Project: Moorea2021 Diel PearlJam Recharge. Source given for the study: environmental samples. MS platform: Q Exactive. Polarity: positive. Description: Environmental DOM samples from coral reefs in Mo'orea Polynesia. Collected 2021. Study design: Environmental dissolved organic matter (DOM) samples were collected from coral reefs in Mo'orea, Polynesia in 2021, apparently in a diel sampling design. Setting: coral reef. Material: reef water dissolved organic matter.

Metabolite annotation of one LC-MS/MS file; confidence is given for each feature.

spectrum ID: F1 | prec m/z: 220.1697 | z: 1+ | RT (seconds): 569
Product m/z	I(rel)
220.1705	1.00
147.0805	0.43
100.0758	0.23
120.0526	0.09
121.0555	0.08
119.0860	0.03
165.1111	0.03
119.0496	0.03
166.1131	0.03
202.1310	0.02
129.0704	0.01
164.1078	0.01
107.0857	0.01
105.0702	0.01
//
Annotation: Ion C14H22NO+, likely [M+H]+ of C14H21NO; structure open. Confidence 0.99.
Peak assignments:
100.0758 C5H10NO+
119.0496 C8H7O+
119.0860 C9H11+
147.0805 C10H11O+ (loss of C4H11N)
220.1705 C14H22NO+ (precursor)

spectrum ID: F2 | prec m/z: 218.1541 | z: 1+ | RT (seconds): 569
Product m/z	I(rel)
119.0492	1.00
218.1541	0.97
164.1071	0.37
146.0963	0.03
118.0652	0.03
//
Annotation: Ion C14H20NO+, likely [M+H]+ of C14H19NO; structure open. Likely class: Benzene and substituted derivatives. Confidence 0.98.
Peak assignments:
119.0492 C8H7O+ (loss of C6H13N)
164.1071 C10H14NO+ (loss of C4H6)
218.1541 C14H20NO+ (precursor)

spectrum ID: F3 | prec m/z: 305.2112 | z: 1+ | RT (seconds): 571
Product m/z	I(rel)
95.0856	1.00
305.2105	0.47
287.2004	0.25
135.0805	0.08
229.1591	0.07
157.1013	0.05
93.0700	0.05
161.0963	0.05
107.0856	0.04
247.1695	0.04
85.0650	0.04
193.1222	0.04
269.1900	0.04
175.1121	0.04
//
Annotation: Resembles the [M+H]+ spectrum of Isopetasol (CC(C)=C1CC2(C)C(=CC1=O)CCC(O)C2C, m/z 235.1693); the precursor differs by +C4H6O. So [M+H]+ of C19H28O3. The link is tentative.
Peak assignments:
93.0700 C7H9+
95.0856 C7H11+
107.0856 C8H11+
135.0805 C9H11O+
157.1013 C12H13+
161.0963 C11H13O+
175.1121 C12H15O+
193.1222 C12H17O2+
229.1591 C16H21O+ (loss of C3H8O2)
269.1900 C19H25O+ (loss of 2 H2O)
287.2004 C19H27O2+ (loss of H2O)
305.2105 C19H29O3+ (precursor)

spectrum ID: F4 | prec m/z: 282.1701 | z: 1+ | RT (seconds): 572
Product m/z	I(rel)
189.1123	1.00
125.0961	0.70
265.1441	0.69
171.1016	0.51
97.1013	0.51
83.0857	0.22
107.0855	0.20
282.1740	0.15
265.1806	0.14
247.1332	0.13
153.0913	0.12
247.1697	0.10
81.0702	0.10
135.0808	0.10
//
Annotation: Ion C15H24NO4+, likely [M+NH4]+ of C15H20O4; structure open. Confidence 0.99.
Peak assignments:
81.0702 C6H9+
83.0857 C6H11+
97.1013 C7H13+
107.0855 C8H11+
125.0961 C8H13O+
135.0808 C9H11O+
153.0913 C9H13O2+
171.1016 C9H15O3+
189.1123 C9H17O4+ (loss of C6H7N)
247.1332 C15H19O3+ (loss of H2O + NH3)
265.1441 C15H21O4+ (loss of NH3)

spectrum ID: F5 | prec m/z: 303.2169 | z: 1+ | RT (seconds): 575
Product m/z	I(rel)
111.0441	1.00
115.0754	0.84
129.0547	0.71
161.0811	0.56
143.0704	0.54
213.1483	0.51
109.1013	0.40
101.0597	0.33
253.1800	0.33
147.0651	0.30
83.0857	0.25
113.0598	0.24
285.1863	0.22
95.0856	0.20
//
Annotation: Ion C16H31O5+, likely [M+H]+ of C16H30O5; structure open. Confidence 0.98.
Peak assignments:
83.0857 C6H11+
95.0856 C7H11+
101.0597 C5H9O2+
109.1013 C8H13+
111.0441 C6H7O2+
113.0598 C6H9O2+
115.0754 C6H11O2+
129.0547 C6H9O3+
143.0704 C7H11O3+
147.0651 C6H11O4+
161.0811 C7H13O4+
213.1483 C12H21O3+ (loss of C4H10O2)
253.1800 C15H25O3+ (loss of CH6O2)

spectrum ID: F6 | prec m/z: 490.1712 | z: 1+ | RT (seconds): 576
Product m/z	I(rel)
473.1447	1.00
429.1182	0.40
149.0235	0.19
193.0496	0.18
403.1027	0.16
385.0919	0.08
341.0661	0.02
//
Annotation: Ion C24H28NO10+, likely [M+NH4]+ of C24H24O10; structure open. Confidence 0.98.
Peak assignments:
149.0235 C8H5O3+
193.0496 C10H9O4+
385.0919 C20H17O8+
403.1027 C20H19O9+ (loss of C4H9NO)
429.1182 C22H21O9+ (loss of C2H7NO)
473.1447 C24H25O10+ (loss of NH3)
Candidates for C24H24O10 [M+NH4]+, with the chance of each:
O=C1OCCOCCOC(=O)c2ccc(cc2)C(=O)OCCOCCOC(=O)c2ccc1cc2 0.22
O=C1OCCOCCOC(=O)c2cccc(c2)C(=O)OCCOCCOC(=O)c2cccc1c2 0.13
O=C1OCCOCCOC(=O)c2ccccc2C(=O)OCCOCCOC(=O)c2ccccc21 0.05
other 0.60

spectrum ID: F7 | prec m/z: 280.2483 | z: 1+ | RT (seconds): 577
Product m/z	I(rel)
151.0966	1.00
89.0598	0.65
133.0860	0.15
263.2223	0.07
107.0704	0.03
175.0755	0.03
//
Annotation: Ion C14H34NO4+, likely [M+NH4]+ of C14H30O4; structure open. Confidence 0.99.
Peak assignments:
151.0966 C6H15O4+
263.2223 C14H31O4+ (loss of NH3)
Candidates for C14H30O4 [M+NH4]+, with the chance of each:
2-[2-(2-octoxyethoxy)ethoxy]ethanol, CCCCCCCCOCCOCCOCCO 0.43
other 0.57

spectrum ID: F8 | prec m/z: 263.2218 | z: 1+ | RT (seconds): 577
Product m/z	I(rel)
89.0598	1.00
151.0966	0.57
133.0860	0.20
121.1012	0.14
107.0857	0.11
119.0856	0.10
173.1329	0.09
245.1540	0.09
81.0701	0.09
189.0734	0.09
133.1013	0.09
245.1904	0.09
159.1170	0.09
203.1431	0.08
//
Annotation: Ion C14H31O4+, likely [M+H]+ of C14H30O4; structure open. Confidence 0.97.
Peak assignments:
81.0701 C6H9+
107.0857 C8H11+
119.0856 C9H11+
121.1012 C9H13+
133.1013 C10H13+
151.0966 C6H15O4+
Candidates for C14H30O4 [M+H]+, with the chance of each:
2-[2-(2-octoxyethoxy)ethoxy]ethanol, CCCCCCCCOCCOCCOCCO 0.14
other 0.86

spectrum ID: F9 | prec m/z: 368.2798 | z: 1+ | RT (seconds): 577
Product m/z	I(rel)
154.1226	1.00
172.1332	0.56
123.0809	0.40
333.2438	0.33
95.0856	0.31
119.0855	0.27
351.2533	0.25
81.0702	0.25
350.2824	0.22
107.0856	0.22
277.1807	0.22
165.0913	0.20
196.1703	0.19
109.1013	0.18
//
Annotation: The ion is C21H38NO4+. Confidence 1.00.
Peak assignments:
81.0702 C6H9+
95.0856 C7H11+
107.0856 C8H11+
109.1013 C8H13+
119.0855 C9H11+
123.0809 C8H11O+
154.1226 C9H16NO+
165.0913 C10H13O2+
172.1332 C9H18NO2+
196.1703 C12H22NO+
333.2438 C21H33O3+ (loss of H2O + NH3)
351.2533 C21H35O4+ (loss of NH3)

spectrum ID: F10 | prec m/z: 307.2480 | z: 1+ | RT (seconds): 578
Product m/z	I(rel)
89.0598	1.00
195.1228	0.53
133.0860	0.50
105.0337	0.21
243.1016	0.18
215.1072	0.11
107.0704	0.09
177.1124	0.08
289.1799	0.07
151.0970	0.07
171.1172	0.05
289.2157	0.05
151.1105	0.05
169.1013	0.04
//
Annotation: Ion C16H35O5+, likely [M+H]+ of C16H34O5; structure open. Confidence 0.98.
Peak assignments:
89.0598 C4H9O2+
107.0704 C4H11O3+
133.0860 C6H13O3+
151.0970 C6H15O4+
177.1124 C8H17O4+
195.1228 C8H19O5+
Candidates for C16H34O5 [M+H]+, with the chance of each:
CCCCCCCCOCCOCCOCCOCCO 0.28
other 0.72

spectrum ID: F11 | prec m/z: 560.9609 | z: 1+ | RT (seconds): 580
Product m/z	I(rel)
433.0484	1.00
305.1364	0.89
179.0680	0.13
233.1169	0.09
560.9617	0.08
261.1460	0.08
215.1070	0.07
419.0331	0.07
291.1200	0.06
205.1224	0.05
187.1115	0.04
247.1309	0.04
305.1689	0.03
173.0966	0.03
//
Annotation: Unassigned.

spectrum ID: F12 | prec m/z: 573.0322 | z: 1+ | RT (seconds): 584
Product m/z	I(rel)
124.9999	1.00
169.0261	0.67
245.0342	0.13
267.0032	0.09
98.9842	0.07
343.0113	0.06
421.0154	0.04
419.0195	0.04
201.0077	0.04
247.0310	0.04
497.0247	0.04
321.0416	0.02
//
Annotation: No annotation.

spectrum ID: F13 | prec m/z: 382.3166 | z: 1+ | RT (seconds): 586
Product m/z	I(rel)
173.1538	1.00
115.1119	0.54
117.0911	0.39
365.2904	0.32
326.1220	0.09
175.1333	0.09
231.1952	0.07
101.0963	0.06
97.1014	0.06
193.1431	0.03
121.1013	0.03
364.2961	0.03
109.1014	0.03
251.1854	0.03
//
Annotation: Ion C19H44NO6+, likely [M+NH4]+ of C19H40O6; structure open. Confidence 0.96.
Peak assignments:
97.1014 C7H13+
101.0963 C6H13O+
115.1119 C7H15O+
117.0911 C6H13O2+
173.1538 C10H21O2+
175.1333 C9H19O3+
365.2904 C19H41O6+ (loss of NH3)
Candidates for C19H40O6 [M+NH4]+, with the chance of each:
5,8,11,14-tetramethyl-4,7,10,13,16-pentaoxaicosan-2-ol, CCCCOCC(C)OCC(C)OCC(C)OCC(C)OCC(C)O 0.47
CCCCOC(C)COC(C)COC(C)COC(C)COC(C)CO 0.11
CC(C)COC(C)COC(C)COC(C)COC(C)COC(C)CO 0.09
other 0.33

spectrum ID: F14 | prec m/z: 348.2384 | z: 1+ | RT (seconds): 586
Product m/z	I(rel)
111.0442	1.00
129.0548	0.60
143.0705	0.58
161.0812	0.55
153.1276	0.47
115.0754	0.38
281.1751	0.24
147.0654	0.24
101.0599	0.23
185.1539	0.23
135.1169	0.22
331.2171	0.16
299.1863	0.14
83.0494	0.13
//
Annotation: Ion C17H34NO6+, likely [M+NH4]+ of C17H30O6; structure open. Likely class: Fatty Acyls. Confidence 0.99.
Peak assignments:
83.0494 C5H7O+
101.0599 C5H9O2+
111.0442 C6H7O2+
115.0754 C6H11O2+
129.0548 C6H9O3+
135.1169 C10H15+
143.0705 C7H11O3+
147.0654 C6H11O4+
153.1276 C10H17O+
161.0812 C7H13O4+
185.1539 C11H21O2+
281.1751 C16H25O4+ (loss of CH9NO2)
299.1863 C16H27O5+ (loss of CH7NO)

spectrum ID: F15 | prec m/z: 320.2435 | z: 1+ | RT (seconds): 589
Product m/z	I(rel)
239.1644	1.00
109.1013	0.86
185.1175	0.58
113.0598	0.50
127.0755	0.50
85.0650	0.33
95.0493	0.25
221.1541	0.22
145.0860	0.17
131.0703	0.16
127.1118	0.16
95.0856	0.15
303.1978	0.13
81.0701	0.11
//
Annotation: Ion C16H34NO5+, likely [M+NH4]+ of C16H30O5; structure open. Confidence 0.91.
Peak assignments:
81.0701 C6H9+
85.0650 C5H9O+
95.0493 C6H7O+
95.0856 C7H11+
109.1013 C8H13+
113.0598 C6H9O2+
127.0755 C7H11O2+
127.1118 C8H15O+
131.0703 C6H11O3+
145.0860 C7H13O3+
221.1541 C14H21O2+ (loss of C2H13NO3)
239.1644 C14H23O3+ (loss of C2H11NO2)

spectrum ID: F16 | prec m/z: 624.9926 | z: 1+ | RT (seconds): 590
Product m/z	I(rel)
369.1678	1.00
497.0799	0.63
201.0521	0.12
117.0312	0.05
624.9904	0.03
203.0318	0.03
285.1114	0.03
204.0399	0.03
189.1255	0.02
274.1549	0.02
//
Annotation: Not annotated.

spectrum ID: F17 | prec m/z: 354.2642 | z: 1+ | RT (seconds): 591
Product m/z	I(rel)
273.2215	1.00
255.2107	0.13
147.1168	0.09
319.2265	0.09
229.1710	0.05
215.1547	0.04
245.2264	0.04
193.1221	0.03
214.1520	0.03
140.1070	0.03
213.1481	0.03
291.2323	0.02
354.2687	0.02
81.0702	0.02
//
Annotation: Ion C20H36NO4+, likely [M+NH4]+ of C20H32O4; structure open. Confidence 0.97.
Peak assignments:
147.1168 C11H15+
255.2107 C19H27+ (loss of CH9NO4)
273.2215 C19H29O+ (loss of CH7NO3)
319.2265 C20H31O3+ (loss of H2O + NH3)

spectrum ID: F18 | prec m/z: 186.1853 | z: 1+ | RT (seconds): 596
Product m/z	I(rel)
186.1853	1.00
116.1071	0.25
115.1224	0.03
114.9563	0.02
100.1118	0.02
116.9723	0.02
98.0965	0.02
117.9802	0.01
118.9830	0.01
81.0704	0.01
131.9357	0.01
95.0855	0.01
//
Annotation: Ion C11H24NO+, likely [M+H]+ of C11H23NO; structure open. Confidence 0.99.
Peak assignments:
81.0704 C6H9+
95.0855 C7H11+ (loss of C4H13NO)
98.0965 C6H12N+ (loss of C5H12O)
100.1118 C6H14N+ (loss of C5H10O)
116.1071 C6H14NO+ (loss of C5H10)
186.1853 C11H24NO+ (precursor)
Candidates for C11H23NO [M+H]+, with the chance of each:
4-methyl-N-(2-methylbutyl)pentanamide, CCC(C)CNC(=O)CCC(C)C 0.11
other 0.89

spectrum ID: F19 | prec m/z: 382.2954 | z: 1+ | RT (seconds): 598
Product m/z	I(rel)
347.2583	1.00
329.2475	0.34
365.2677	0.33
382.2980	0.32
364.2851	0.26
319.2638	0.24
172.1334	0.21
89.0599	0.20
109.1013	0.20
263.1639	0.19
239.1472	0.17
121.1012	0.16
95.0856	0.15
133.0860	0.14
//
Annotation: The ion is C22H40NO4+. Confidence 0.99.
Peak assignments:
95.0856 C7H11+
109.1013 C8H13+
121.1012 C9H13+
172.1334 C9H18NO2+
319.2638 C21H35O2+ (loss of CH5NO2)
329.2475 C22H33O2+ (loss of 2 H2O + NH3)
347.2583 C22H35O3+ (loss of H2O + NH3)
364.2851 C22H38NO3+ (loss of H2O)
382.2980 C22H40NO4+ (precursor)

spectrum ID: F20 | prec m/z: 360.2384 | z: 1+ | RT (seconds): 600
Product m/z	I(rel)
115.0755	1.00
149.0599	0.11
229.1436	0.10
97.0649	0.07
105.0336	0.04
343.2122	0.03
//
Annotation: Ion formula probably C18H34NO6+. Confidence 0.86.
Peak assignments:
97.0649 C6H9O+
105.0336 C7H5O+
115.0755 C6H11O2+
149.0599 C9H9O2+
229.1436 C12H21O4+

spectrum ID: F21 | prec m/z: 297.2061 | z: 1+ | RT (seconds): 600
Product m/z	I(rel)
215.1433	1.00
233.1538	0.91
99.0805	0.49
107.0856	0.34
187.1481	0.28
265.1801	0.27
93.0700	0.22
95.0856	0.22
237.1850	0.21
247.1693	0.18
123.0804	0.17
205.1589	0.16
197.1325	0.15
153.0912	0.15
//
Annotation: The ion is C17H29O4+. Confidence 0.99.
Peak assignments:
93.0700 C7H9+
95.0856 C7H11+
99.0805 C6H11O+
107.0856 C8H11+
123.0804 C8H11O+
153.0912 C9H13O2+
187.1481 C14H19+
197.1325 C15H17+
205.1589 C14H21O+ (loss of C3H8O3)
215.1433 C15H19O+ (loss of C2H10O3)
233.1538 C15H21O2+ (loss of C2H8O2)
237.1850 C15H25O2+ (loss of C2H4O2)
247.1693 C16H23O2+ (loss of CH6O2)
265.1801 C16H25O3+ (loss of CH4O)

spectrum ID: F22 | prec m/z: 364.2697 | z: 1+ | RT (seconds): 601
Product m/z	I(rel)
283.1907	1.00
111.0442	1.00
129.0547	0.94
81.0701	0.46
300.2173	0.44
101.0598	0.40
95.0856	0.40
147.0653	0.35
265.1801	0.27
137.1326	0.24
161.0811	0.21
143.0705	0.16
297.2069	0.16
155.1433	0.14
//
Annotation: The ion is C18H38NO6+. Confidence 0.98.
Peak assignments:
81.0701 C6H9+
95.0856 C7H11+
101.0598 C5H9O2+
111.0442 C6H7O2+
129.0547 C6H9O3+
137.1326 C10H17+
143.0705 C7H11O3+
147.0653 C6H11O4+
155.1433 C10H19O+
161.0811 C7H13O4+
265.1801 C16H25O3+ (loss of C2H13NO3)
283.1907 C16H27O4+ (loss of C2H11NO2)
297.2069 C17H29O4+ (loss of CH9NO2)
300.2173 C16H30NO4+ (loss of C2H8O2)

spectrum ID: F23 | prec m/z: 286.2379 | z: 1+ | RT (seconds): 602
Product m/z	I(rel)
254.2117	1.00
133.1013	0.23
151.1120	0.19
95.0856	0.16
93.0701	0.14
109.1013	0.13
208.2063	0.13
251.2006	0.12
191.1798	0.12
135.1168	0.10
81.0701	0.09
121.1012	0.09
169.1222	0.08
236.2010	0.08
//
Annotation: The ion is C16H32NO3+. Confidence 1.00.
Peak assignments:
81.0701 C6H9+
93.0701 C7H9+
95.0856 C7H11+
109.1013 C8H13+
121.1012 C9H13+
133.1013 C10H13+
135.1168 C10H15+
151.1120 C10H15O+
169.1222 C10H17O2+
191.1798 C14H23+ (loss of C2H9NO3)
208.2063 C14H26N+ (loss of C2H6O3)
236.2010 C15H26NO+ (loss of CH6O2)
251.2006 C16H27O2+ (loss of H2O + NH3)
254.2117 C15H28NO2+ (loss of CH4O)

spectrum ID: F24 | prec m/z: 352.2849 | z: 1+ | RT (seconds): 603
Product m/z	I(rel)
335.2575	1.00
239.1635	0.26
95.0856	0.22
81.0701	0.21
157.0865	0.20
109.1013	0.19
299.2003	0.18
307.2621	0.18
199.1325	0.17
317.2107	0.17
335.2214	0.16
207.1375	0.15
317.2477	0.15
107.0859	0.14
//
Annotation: The ion is C21H38NO3+. Confidence 1.00.
Peak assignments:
81.0701 C6H9+
95.0856 C7H11+
107.0859 C8H11+
109.1013 C8H13+
157.0865 C8H13O3+
199.1325 C11H19O3+
207.1375 C13H19O2+
239.1635 C14H23O3+
317.2477 C21H33O2+ (loss of H2O + NH3)
335.2575 C21H35O3+ (loss of NH3)

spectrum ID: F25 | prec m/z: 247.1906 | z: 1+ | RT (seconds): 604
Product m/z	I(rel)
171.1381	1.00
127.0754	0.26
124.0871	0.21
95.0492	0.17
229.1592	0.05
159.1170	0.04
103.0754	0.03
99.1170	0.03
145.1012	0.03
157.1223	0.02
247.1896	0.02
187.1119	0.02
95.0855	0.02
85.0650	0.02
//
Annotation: Ion C13H27O4+, likely [M+H]+ of C13H26O4; structure open. Confidence 0.94.
Peak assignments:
95.0492 C6H7O+
127.0754 C7H11O2+
171.1381 C10H19O2+ (loss of C3H8O2)
247.1896 C13H27O4+ (precursor)

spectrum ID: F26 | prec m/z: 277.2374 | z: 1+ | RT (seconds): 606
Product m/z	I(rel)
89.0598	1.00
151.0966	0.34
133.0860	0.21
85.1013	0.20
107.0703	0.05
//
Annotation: The ion is C15H33O4+. Confidence 1.00.
Peak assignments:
85.1013 C6H13+
107.0703 C4H11O3+
151.0966 C6H15O4+

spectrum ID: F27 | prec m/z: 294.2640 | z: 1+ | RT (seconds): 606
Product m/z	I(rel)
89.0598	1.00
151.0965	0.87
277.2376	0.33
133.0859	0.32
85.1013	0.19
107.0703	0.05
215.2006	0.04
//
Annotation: Ion C15H36NO4+, likely [M+NH4]+ of C15H32O4; structure open. Confidence 0.99.
Peak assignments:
85.1013 C6H13+
107.0703 C4H11O3+
151.0965 C6H15O4+
277.2376 C15H33O4+ (loss of NH3)
Candidates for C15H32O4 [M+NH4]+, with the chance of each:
2-[2-(2-nonoxyethoxy)ethoxy]ethanol, CCCCCCCCCOCCOCCOCCO 0.45
2-[2-[2-(7-methyloctoxy)ethoxy]ethoxy]ethanol, CC(C)CCCCCCOCCOCCOCCO 0.04
other 0.51

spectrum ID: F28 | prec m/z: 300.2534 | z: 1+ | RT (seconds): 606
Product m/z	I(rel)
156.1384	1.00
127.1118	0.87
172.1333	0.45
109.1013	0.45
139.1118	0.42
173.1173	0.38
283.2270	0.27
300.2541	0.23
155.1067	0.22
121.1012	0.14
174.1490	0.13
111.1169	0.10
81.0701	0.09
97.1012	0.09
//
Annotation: The ion is C17H34NO3+. Confidence 0.99.
Peak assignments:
81.0701 C6H9+
97.1012 C7H13+
109.1013 C8H13+
111.1169 C8H15+
121.1012 C9H13+
127.1118 C8H15O+
139.1118 C9H15O+
155.1067 C9H15O2+
156.1384 C9H18NO+
172.1333 C9H18NO2+
173.1173 C9H17O3+
174.1490 C9H20NO2+
283.2270 C17H31O3+ (loss of NH3)
300.2541 C17H34NO3+ (precursor)

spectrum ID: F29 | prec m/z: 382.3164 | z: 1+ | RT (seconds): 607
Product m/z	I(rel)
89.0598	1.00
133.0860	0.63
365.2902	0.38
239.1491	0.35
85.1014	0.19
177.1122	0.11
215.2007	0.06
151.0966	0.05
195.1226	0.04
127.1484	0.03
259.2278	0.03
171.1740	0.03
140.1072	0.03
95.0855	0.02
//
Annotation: Ion C19H44NO6+, likely [M+NH4]+ of C19H40O6; structure open. Confidence 1.00.
Peak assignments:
85.1014 C6H13+
89.0598 C4H9O2+
133.0860 C6H13O3+
151.0966 C6H15O4+
177.1122 C8H17O4+
239.1491 C10H23O6+
365.2902 C19H41O6+ (loss of NH3)
Candidates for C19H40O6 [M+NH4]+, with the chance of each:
3,6,9,12,15-Pentaoxatetracosan-1-ol, CCCCCCCCCOCCOCCOCCOCCOCCO 0.30
CC(C)CCCCCCOCCOCCOCCOCCOCCO 0.05
CCCCCC(C)CCOCCOCCOCCOCCOCCO 0.03
other 0.62

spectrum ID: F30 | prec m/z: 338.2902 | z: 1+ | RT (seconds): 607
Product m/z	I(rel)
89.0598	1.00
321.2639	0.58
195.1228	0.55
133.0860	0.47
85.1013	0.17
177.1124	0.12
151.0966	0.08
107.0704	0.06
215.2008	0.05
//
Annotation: Ion C17H40NO5+, likely [M+NH4]+ of C17H36O5; structure open. Confidence 1.00.
Peak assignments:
85.1013 C6H13+
107.0704 C4H11O3+
151.0966 C6H15O4+
195.1228 C8H19O5+
321.2639 C17H37O5+ (loss of NH3)
Candidates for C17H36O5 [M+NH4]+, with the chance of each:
2-[2-[2-(2-nonoxyethoxy)ethoxy]ethoxy]ethanol, CCCCCCCCCOCCOCCOCCOCCO 0.34
2-[2-[2-[2-(7-methyloctoxy)ethoxy]ethoxy]ethoxy]ethanol, CC(C)CCCCCCOCCOCCOCCOCCO 0.06
other 0.60
